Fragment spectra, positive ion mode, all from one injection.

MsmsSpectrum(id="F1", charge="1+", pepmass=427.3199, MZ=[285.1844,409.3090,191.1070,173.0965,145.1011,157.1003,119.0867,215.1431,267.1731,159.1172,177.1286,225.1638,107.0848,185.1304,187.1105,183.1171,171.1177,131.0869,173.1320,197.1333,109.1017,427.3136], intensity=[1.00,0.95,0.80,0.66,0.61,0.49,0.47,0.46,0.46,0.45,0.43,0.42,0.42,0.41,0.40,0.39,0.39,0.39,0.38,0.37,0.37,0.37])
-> Peaks explained: 409.3090 C28H41O2+, 285.1844 C19H25O2+, 191.1070 C12H15O2+. The ion is C28H43O3+. Class: Steroids and steroid derivatives. It comes off at 7.3 min.

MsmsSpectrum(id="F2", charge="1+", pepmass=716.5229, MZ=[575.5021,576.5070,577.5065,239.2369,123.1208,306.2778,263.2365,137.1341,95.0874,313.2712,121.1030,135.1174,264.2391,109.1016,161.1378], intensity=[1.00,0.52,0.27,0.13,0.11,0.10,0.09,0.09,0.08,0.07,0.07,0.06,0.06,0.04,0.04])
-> PE 34:2, C39H74NO8P, [M+H]+; phosphatidylethanolamine by its class-specific fragments. Sum composition; the individual chains are not resolved. It comes off at 8.1 min.

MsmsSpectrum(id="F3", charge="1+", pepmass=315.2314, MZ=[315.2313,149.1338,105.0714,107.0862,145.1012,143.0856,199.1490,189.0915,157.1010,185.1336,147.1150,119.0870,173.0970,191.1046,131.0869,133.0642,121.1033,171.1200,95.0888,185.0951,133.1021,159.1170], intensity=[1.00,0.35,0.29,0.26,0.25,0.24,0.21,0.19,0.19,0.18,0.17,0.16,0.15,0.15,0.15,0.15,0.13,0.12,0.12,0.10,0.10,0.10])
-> The ion is C21H31O2+. It comes off at 7.3 min.

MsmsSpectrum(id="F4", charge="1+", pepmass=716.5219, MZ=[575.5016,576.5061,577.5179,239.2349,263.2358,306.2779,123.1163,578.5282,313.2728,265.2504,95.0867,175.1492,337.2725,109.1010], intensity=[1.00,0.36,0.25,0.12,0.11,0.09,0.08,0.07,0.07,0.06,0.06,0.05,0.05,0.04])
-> phosphatidylethanolamine; PE 34:2; C39H74NO8P; [M+H]+. It comes off at 8.1 min.

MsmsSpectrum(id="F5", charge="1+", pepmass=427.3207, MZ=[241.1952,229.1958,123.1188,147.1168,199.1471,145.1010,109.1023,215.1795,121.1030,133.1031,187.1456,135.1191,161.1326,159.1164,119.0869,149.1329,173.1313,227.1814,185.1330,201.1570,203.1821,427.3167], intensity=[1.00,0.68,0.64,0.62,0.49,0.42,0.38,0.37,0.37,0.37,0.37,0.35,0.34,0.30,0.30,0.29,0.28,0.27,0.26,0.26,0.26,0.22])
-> Assigned ions: 241.1952 C18H25+, 229.1958 C17H25+, 215.1795 C16H23+, 147.1168 C11H15+, 145.1010 C11H13+, 109.1023 C8H13+. The ion is C28H43O3+. It comes off at 7.7 min.

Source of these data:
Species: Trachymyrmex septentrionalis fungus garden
Instrument: maXis
Sample: extract: dichloromethane:methanol 2:1; method: C18 reversed phase, ESI positive, maXis Q-TOF; material: fungus garden
Project: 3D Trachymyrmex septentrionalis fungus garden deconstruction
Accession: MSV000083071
